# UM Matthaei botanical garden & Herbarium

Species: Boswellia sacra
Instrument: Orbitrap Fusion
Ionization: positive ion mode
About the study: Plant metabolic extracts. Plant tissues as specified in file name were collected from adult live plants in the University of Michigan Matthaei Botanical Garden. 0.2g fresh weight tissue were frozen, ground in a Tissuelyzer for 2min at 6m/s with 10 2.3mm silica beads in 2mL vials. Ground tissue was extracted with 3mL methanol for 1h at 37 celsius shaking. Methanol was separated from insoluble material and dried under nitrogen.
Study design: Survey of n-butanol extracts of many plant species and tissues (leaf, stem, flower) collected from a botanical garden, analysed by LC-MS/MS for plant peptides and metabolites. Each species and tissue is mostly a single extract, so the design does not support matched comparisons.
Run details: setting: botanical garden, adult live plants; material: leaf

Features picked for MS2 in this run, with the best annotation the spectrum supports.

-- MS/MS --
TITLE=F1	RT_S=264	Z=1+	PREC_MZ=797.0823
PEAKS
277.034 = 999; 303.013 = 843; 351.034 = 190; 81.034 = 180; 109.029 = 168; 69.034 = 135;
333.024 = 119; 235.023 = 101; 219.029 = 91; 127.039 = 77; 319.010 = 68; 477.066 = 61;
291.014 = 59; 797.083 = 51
The ion is C35H25O22+. Likely class: Tannins.
Peak formulas, by exact mass: 69.034: C4H5O+ | 81.034: C5H5O+ | 109.029: C6H5O2+ | 219.029: C11H7O5+ | 235.023: C11H7O6+ | 277.034: C13H9O7+ | 291.014: C13H7O8+ | 333.024: C15H9O9+ | 351.034: C15H11O10+ | 477.066: C21H17O13+ | 797.083: precursor

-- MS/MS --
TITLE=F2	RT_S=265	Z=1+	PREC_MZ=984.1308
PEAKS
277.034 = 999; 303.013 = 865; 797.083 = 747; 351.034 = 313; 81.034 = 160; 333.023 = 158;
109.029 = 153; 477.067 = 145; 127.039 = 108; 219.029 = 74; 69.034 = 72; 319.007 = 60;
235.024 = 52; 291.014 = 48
The ion is C42H34NO27+. Likely class: Tannins.
Peak formulas, by exact mass: 69.034: C4H5O+ | 81.034: C5H5O+ | 109.029: C6H5O2+ | 219.029: C11H7O5+ | 235.024: C11H7O6+ | 277.034: C13H9O7+ | 291.014: C13H7O8+ | 333.023: C15H9O9+ | 351.034: C15H11O10+ | 477.067: C21H17O13+ | 797.083: C35H25O22+
Possible structures for C42H30O27 [M+NH4]+ (probability): COC(=O)C(=O)CC1C(=O)OC2C3COC(=O)c4cc(O)c(O)c(O)c4-c4c(cc(O)c(O)c4O)C(=O)OC2C(OC(=O)c2cc(O)c(O)c4c2C1C(=O)O4)C(OC(=O)c1cc(O)c(O)c(O)c1)O3, p=0.08 | COC(=O)C1(O)C(=O)C2=C3C(=O)OC(C2O)C(C2OC(=O)c4cc(O)c(O)c(O)c4-c4c(cc(O)c(O)c4O)C(=O)OCC2OC(=O)c2cc(O)c(O)c(O)c2)OC(=O)c2cc(O)c(O)c(O)c2C31, p=0.04 | not listed, p=0.88

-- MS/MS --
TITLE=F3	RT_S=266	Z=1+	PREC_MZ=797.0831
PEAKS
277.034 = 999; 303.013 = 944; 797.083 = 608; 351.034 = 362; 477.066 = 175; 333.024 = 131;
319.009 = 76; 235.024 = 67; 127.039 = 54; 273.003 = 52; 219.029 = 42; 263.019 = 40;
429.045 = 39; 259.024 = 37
The ion is C35H25O22+. Likely class: Tannins.
Peak formulas, by exact mass: 219.029: C11H7O5+ | 235.024: C11H7O6+ | 263.019: C12H7O7+ | 277.034: C13H9O7+ | 333.024: C15H9O9+ | 351.034: C15H11O10+ | 477.066: C21H17O13+ | 797.083: precursor

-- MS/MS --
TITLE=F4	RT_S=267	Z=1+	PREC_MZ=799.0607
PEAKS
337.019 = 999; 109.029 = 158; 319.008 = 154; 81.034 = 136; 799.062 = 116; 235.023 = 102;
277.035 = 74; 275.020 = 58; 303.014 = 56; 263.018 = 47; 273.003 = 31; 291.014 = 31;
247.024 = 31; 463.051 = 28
The ion is C34H23O23+. Likely class: Tannins.
Peak formulas, by exact mass: 81.034: C5H5O+ | 109.029: C6H5O2+ | 235.023: C11H7O6+ | 263.018: C12H7O7+ | 275.020: C13H7O7+ | 277.035: C13H9O7+ | 337.019: C14H9O10+ | 799.062: precursor

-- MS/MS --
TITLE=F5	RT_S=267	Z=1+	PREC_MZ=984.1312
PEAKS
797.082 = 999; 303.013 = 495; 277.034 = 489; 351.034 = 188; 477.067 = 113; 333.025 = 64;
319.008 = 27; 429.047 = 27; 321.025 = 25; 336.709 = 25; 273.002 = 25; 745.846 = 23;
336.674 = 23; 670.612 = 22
The ion is C42H34NO27+. Likely class: Tannins.
Peak formulas, by exact mass: 277.034: C13H9O7+ | 333.025: C15H9O9+ | 351.034: C15H11O10+ | 477.067: C21H17O13+ | 797.082: C35H25O22+
Possible structures for C42H30O27 [M+NH4]+ (probability): COC(=O)C(=O)CC1C(=O)OC2C3COC(=O)c4cc(O)c(O)c(O)c4-c4c(cc(O)c(O)c4O)C(=O)OC2C(OC(=O)c2cc(O)c(O)c4c2C1C(=O)O4)C(OC(=O)c1cc(O)c(O)c(O)c1)O3, p=0.08 | COC(=O)C1(O)C(=O)C2=C3C(=O)OC(C2O)C(C2OC(=O)c4cc(O)c(O)c(O)c4-c4c(cc(O)c(O)c4O)C(=O)OCC2OC(=O)c2cc(O)c(O)c(O)c2)OC(=O)c2cc(O)c(O)c(O)c2C31, p=0.04 | not listed, p=0.88

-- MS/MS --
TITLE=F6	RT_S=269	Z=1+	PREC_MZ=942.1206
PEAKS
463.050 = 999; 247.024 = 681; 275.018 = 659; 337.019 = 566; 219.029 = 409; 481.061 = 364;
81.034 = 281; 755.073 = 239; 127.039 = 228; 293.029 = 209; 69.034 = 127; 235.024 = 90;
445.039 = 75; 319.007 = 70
The ion is C40H32NO26+.
Peak formulas, by exact mass: 69.034: C4H5O+ | 81.034: C5H5O+ | 219.029: C11H7O5+ | 235.024: C11H7O6+ | 247.024: C12H7O6+ | 275.018: C13H7O7+ | 293.029: C13H9O8+ | 337.019: C14H9O10+ | 445.039: C20H13O12+ | 463.050: C20H15O13+ | 481.061: C20H17O14+ | 755.073: C33H23O21+

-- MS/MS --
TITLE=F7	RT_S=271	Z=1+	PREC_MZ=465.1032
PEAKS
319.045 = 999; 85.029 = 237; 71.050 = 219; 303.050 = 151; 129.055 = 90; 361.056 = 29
Neutral formula C21H20O12 ([M+H]+); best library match Myricitrin, SMILES CC1OC(Oc2c(-c3cc(O)c(O)c(O)c3)oc3cc(O)cc(O)c3c2=O)C(O)C(O)C1O. Isomers are not excluded.
Peak formulas, by exact mass: 71.050: C4H7O+ | 85.029: C4H5O2+ | 129.055: C6H9O3+ | 303.050: C15H11O7+ | 319.045: C15H11O8+ | 361.056: C17H13O9+

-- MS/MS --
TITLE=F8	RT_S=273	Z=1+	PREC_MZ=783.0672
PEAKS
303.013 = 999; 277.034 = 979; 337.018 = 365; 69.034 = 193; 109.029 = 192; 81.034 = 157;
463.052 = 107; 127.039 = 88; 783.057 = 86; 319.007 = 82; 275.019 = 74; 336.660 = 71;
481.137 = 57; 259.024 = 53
The ion is C34H23O22+.
Peak formulas, by exact mass: 69.034: C4H5O+ | 81.034: C5H5O+ | 109.029: C6H5O2+ | 259.024: C13H7O6+ | 275.019: C13H7O7+ | 277.034: C13H9O7+ | 337.018: C14H9O10+ | 463.052: C20H15O13+
